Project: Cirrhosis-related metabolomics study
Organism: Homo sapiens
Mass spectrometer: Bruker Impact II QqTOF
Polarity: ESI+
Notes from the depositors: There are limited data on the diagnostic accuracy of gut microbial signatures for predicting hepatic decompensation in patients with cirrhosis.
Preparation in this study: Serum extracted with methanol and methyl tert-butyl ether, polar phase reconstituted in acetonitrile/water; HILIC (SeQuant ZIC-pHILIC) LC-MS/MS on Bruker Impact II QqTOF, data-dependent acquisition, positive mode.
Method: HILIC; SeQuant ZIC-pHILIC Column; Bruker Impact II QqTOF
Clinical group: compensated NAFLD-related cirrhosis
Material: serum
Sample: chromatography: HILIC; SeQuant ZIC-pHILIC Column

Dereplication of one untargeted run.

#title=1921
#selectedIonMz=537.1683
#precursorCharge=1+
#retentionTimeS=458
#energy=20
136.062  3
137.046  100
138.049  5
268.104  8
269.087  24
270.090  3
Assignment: The ion is C20H25N8O10+. Class: Purine nucleosides.
Chance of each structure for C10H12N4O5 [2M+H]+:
Inosine, O=c1nc[nH]c2c1ncn2C1OC(CO)C(O)C1O, p=0.30
other, p=0.70

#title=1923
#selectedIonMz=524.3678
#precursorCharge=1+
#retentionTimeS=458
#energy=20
86.097  3 (C5H12N+)
104.107  61 (C5H14NO+)
105.111  4
184.074  70 (C5H15NO4P+)
185.078  4
258.110  3
504.345  2
506.360  3 (C26H53NO6P+ (H2O lost))
521.347  2
522.154  3
522.355  50
524.371  100 (C26H55NO7P+ precursor)
Assignment: [M+H]+ of C26H54NO7P. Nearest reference: LPC 18:0; the fit is partial. Branching and the place of the chain on the backbone are not determined. Belongs to lysophosphatidylcholine.

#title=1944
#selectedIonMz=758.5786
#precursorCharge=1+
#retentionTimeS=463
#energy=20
184.073  87 (C5H15NO4P+)
185.077  5
756.551  6
758.570  100 (C42H81NO8P+ precursor)
Assignment: Lipid PC 34:2 (C42H80NO8P, [M+H]+); chains and positions are not fixed.

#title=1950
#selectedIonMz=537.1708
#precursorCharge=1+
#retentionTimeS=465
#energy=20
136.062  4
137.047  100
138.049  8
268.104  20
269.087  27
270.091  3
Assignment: The ion is C20H25N8O10+. Class: Purine nucleosides.
Chance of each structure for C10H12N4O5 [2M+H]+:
Inosine, O=c1nc[nH]c2c1ncn2C1OC(CO)C(O)C1O, p=0.30
other, p=0.70

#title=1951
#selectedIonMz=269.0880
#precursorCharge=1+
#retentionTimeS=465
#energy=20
136.062  15 (C4H10NO4+)
137.046  100 (C5H5N4O+ (*n1cnc2c(=O)nc[nH]c21))
138.049  5
Assignment: [M+H]+ of C10H12N4O5: Inosine, O=c1nc[nH]c2c1ncn2C1OC(CO)C(O)C1O. Class: Purine nucleosides.
Chance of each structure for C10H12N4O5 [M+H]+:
Inosine, O=c1nc[nH]c2c1ncn2C1OC(CO)C(O)C1O, p=0.91
other, p=0.09

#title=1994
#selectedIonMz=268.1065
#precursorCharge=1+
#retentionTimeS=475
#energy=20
136.062  100 (C5H6N5+ protonated adenine)
137.046  22 (C5H5N4O+)
137.065  7
268.103  14 (C10H14N5O4+ precursor)
Assignment: [M+H]+ of C10H13N5O4: Adenosine, Nc1ncnc2c1ncn2C1OC(CO)C(O)C1O. Class: Purine nucleosides.
Chance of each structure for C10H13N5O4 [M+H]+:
Adenosine, Nc1ncnc2c1ncn2C1OC(CO)C(O)C1O, p=0.92
other, p=0.08

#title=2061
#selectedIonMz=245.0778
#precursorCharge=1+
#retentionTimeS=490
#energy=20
118.086  36
125.035  100 (C5H5N2O2+)
155.046  45 (C6H7N2O3+ (C3H6O3 lost))
167.043  30
179.046  42 (C8H7N2O3+ (CH6O3 lost))
191.045  45 (C9H7N2O3+ (3 H2O lost))
209.056  45 (C9H9N2O4+ (2 H2O lost))
Assignment: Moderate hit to Pseudouridine, OCC1OC(c2cnc(O)nc2O)C(O)C1O; C9H12N2O6 as [M+H]+. The formula is firmer than the structure. Class: Nucleosides, nucleotides, and analogues / Nucleoside and nucleotide analogues.

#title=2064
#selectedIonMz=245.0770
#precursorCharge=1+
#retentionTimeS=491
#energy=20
82.029  30 (C4H4NO+)
118.086  55
125.035  100 (C5H5N2O2+)
155.045  65 (C6H7N2O3+ (C3H6O3 lost))
163.050  23 (C8H7N2O2+ (CH6O4 lost))
167.046  38 (C7H7N2O3+ (C2H6O3 lost))
179.046  28 (C8H7N2O3+ (CH6O3 lost))
191.045  36 (C9H7N2O3+ (3 H2O lost))
209.055  60 (C9H9N2O4+ (2 H2O lost))
Assignment: [M+H]+ of C9H12N2O6. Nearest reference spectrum Pseudouridine, OCC1OC(c2cnc(O)nc2O)C(O)C1O; the fit is partial, so an isomer is as likely. Compound class: Nucleoside and nucleotide analogues.

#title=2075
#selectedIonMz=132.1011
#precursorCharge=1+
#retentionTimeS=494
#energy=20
73.065  10 (C4H9O+ (C2H5NO lost))
84.081  100 (C5H10N+ (CH4O2 lost))
85.084  11
130.087  11
Assignment: The ion is C6H14NO2+.
Chance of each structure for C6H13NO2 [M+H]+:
Leucine, CC(C)CC(N)C(=O)O, p=0.13
N-Methylvaline, CNC(C(=O)O)C(C)C, p=0.04
other, p=0.83

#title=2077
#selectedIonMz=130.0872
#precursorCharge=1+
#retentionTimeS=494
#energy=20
67.054  5 (C5H7+ (CH5NO2 lost))
73.064  3
84.081  100 (C5H10N+ (CH2O2 lost))
85.084  6
130.087  11 (C6H12NO2+ precursor)
Assignment: Likely formula C6H11NO2 ([M+H]+, ion C6H12NO2+). Class: Carboxylic acids and derivatives.
Chance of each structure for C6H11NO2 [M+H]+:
cycloleucine, NC1(C(=O)O)CCCC1, p=0.16
Pipecolic acid, O=C(O)C1CCCCN1, p=0.06
4-Methyl-2-pyroolidine carboxylic acid, CC1CNC(C(=O)O)C1, p=0.06
other, p=0.72

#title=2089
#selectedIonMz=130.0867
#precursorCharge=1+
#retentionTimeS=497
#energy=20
67.054  3
84.081  100 (C5H10N+ (CH2O2 lost))
85.084  7
130.087  13 (C6H12NO2+ precursor)
Assignment: Likely formula C6H11NO2 ([M+H]+, ion C6H12NO2+). Class: Carboxylic acids and derivatives.

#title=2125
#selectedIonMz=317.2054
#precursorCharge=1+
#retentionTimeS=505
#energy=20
84.081  100 (C5H10N+)
130.087  11 (C6H12NO2+)
254.175  11 (C14H24NO3+ (CH5NO2 lost))
317.207  60 (C15H29N2O5+ precursor)
Assignment: Likely formula C15H28N2O5 ([M+H]+, ion C15H29N2O5+). Class: Carboxylic acids and derivatives.
Chance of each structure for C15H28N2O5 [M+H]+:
9-[[(5S)-5-amino-5-carboxypentyl]amino]-9-oxononanoic acid, NC(CCCCNC(=O)CCCCCCCC(=O)O)C(=O)O, p=0.34
9-[[(1S)-5-amino-1-carboxypentyl]amino]-9-oxononanoic acid, NCCCCC(NC(=O)CCCCCCCC(=O)O)C(=O)O (in silico), p=0.13
other, p=0.53

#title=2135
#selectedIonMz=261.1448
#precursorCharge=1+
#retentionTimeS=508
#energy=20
84.045  74 (C4H6NO+)
86.096  90 (C5H12N+)
130.049  29 (C5H8NO3+)
132.103  100 (C6H14NO2+)
Assignment: Likely formula C11H20N2O5 ([M+H]+, ion C11H21N2O5+). Class: Carboxylic acids and derivatives.
Chance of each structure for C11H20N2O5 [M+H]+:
gamma-Glutamylleucine, CC(C)CC(NC(=O)CCC(N)C(=O)O)C(=O)O, p=0.19
gamma-Glu-Ile, CCC(C)C(NC(=O)CCC(N)C(=O)O)C(=O)O, p=0.11
Glu-Leu, CC(C)CC(NC(=O)C(N)CCC(=O)O)C(=O)O, p=0.09
other, p=0.61

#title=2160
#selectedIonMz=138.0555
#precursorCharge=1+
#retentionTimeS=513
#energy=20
65.039  8 (C5H5+ (C2H3NO2 lost))
92.049  18 (C6H6N+ (CH2O2 lost))
94.065  25 (C6H8N+ (CO2 lost))
110.059  7 (C6H8NO+ (CO lost))
138.056  100 (C7H8NO2+ precursor)
Assignment: The ion is C7H8NO2+. Class: Pyridines and derivatives.

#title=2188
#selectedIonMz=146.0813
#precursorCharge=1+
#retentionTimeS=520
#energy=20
82.065  53 (C5H8N+ (CH2O2 + H2O lost))
83.069  4
88.039  5 (C3H6NO2+ (C3H6O lost))
100.076  100 (C5H10NO+ (CH2O2 lost))
101.079  6
146.082  39 (C6H12NO3+ precursor)
Assignment: Likely formula C6H11NO3 ([M+H]+, ion C6H12NO3+). Class: Carboxylic acids and derivatives.
Chance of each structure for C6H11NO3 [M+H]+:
CN1CC(O)CC1C(=O)O, p=0.30
O=C(O)C1CCC(O)CN1, p=0.09
other, p=0.61

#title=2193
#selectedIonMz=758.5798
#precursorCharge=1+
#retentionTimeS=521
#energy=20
184.074  87 (C5H15NO4P+)
185.076  6
756.558  4
758.569  100 (C42H81NO8P+ precursor)
Assignment: Lipid PC 34:2 (C42H80NO8P, [M+H]+); chains and positions are not fixed.

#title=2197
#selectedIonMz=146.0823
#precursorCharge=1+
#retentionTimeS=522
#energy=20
72.081  4 (C4H10N+ (C2H2O3 lost))
82.065  66 (C5H8N+ (CH2O2 + H2O lost))
83.069  2
100.076  100 (C5H10NO+ (CH2O2 lost))
101.079  7
128.072  2
146.082  39 (C6H12NO3+ precursor)
Assignment: Likely formula C6H11NO3 ([M+H]+, ion C6H12NO3+). Class: Carboxylic acids and derivatives.
Chance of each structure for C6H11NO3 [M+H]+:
CN1CC(O)CC1C(=O)O, p=0.30
O=C(O)C1CCC(O)CN1, p=0.09
other, p=0.61

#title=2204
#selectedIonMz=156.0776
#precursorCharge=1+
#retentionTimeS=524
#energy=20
69.045  100 (C3H5N2+ (C3H5NO2 lost))
81.045  30 (C4H5N2+ (*Cn1cccn1))
83.061  18 (C4H7N2+ (*Cn1cccn1))
88.039  87 (C3H6NO2+ (C3H4N2 lost))
110.071  84 (C5H8N3+ (CH2O2 lost))
156.078  18 (C6H10N3O2+ precursor)
Assignment: [M+H]+ of 3-(1-Pyrazolyl)-alanine (C6H9N3O2); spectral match. NC(Cn1cccn1)C(=O)O. Class: Carboxylic acids and derivatives.

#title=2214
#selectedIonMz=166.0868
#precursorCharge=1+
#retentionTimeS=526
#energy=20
79.054  5 (C6H7+ (*c1ccccc1))
93.070  4 (C7H9+ (*Cc1ccccc1))
103.054  27 (C8H7+ (CH5NO2 lost))
104.071  4
107.049  4 (C7H7O+ (C2H5NO lost))
120.081  100 (C8H10N+ phenylalanine immonium)
121.084  11
Assignment: Putatively Phenylalanine (C9H11NO2, [M+H]+): NC(Cc1ccccc1)C(=O)O. Belongs to Carboxylic acids and derivatives.

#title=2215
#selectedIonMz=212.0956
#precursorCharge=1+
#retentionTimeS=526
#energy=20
72.081  21 (C4H10N+)
90.091  19 (C4H12NO+)
123.012  27 (C3H7O3S+ (C4H11NO lost))
168.069  11 (C5H14NO3S+ (C2H4O lost))
212.095  100 (C7H18NO4S+ precursor)
Assignment: The ion is C7H18NO4S+. Class: Organic sulfonic acids and derivatives.
Chance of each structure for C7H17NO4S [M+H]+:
C[N+](C)(CCO)CCCS(=O)(=O)[O-], p=0.30
other, p=0.70

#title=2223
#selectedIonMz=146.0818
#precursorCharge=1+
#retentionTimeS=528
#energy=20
72.080  3
82.065  60 (C5H8N+ (CH2O2 + H2O lost))
83.068  3
100.076  100 (C5H10NO+ (CH2O2 lost))
101.079  5
128.071  3
146.082  34 (C6H12NO3+ precursor)
Assignment: Likely formula C6H11NO3 ([M+H]+, ion C6H12NO3+). Class: Carboxylic acids and derivatives.
Chance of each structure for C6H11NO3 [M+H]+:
CN1CC(O)CC1C(=O)O, p=0.30
O=C(O)C1CCC(O)CN1, p=0.09
other, p=0.61

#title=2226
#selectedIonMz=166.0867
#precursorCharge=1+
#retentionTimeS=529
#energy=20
79.054  4 (C6H7+ (C3H5NO2 lost))
91.054  2 (C7H7+ (C2H5NO2 lost))
93.070  4 (C7H9+ (C2H3NO2 lost))
103.054  26 (C8H7+ (CH5NO2 lost))
104.057  2
107.049  3 (C7H7O+ (C2H5NO lost))
120.081  100 (C8H10N+ (CH2O2 lost))
121.085  10
131.049  2
Assignment: Putatively Phenylalanine (C9H11NO2, [M+H]+): NC(Cc1ccccc1)C(=O)O. Belongs to Organic acids and derivatives / Carboxylic acids and derivatives.

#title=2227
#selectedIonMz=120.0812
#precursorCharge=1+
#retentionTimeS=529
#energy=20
77.038  14 (C6H5+ (C2H5N lost))
91.054  28 (C7H7+ (CH3N lost))
93.070  14 (C7H9+ (HCN lost))
95.050  13
103.054  65 (C8H7+ (NH3 lost))
105.045  21
118.086  42
120.081  100 (C8H10N+ precursor)
Assignment: The ion is C8H10N+. Possibly formed in the source.

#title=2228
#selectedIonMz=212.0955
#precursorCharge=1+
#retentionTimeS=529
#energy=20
72.081  19 (C4H10N+)
88.076  5 (C4H10NO+)
90.092  15 (C4H12NO+)
123.012  16 (C3H7O3S+ (C4H11NO lost))
168.069  10 (C5H14NO3S+ (C2H4O lost))
212.095  100 (C7H18NO4S+ precursor)
Assignment: The ion is C7H18NO4S+. Class: Organic sulfonic acids and derivatives.
Chance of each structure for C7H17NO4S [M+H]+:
C[N+](C)(CCO)CCCS(=O)(=O)[O-], p=0.30
other, p=0.70

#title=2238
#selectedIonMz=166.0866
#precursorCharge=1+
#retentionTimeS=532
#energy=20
79.054  3 (C6H7+ (C3H5NO2 lost))
93.070  3 (C7H9+ (C2H3NO2 lost))
103.054  22 (C8H7+ (CH5NO2 lost))
107.049  3 (C7H7O+ (C2H5NO lost))
120.081  100 (C8H10N+ (CH2O2 lost))
121.084  9
131.050  2 (C9H7O+ (H2O + NH3 lost))
Assignment: [M+H]+, C9H11NO2, NC(Cc1ccccc1)C(=O)O, Phenylalanine [level 2]. Class: Organic acids and derivatives > Carboxylic acids and derivatives.

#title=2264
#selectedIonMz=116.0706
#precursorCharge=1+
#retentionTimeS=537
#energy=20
70.065  100 (C4H8N+ (CH2O2 lost))
71.069  5
116.071  11 (C5H10NO2+ precursor)
Assignment: The ion is C5H10NO2+. Class: Carboxylic acids and derivatives. Possibly formed in the source.

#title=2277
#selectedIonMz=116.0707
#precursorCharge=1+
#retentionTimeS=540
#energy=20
70.065  100 (C4H8N+ (CH2O2 lost))
71.068  5
116.071  14 (C5H10NO2+ precursor)
Assignment: The ion is C5H10NO2+. Class: Carboxylic acids and derivatives. Possibly formed in the source.

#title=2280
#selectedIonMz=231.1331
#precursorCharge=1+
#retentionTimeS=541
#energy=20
70.065  27 (C4H8N+)
116.071  100 (C5H10NO2+)
117.074  5
Assignment: The ion is C10H19N2O4+. Class: Carboxylic acids and derivatives.

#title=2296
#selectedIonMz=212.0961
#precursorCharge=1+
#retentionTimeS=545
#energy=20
72.081  21 (C4H10N+)
88.075  4 (C4H10NO+)
90.091  18 (C4H12NO+)
123.012  18 (C3H7O3S+ (C4H11NO lost))
168.069  8 (C5H14NO3S+ (C2H4O lost))
212.095  100 (C7H18NO4S+ precursor)
Assignment: The ion is C7H18NO4S+. Class: Organic sulfonic acids and derivatives.
Chance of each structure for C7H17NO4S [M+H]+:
C[N+](C)(CCO)CCCS(=O)(=O)[O-], p=0.30
other, p=0.70
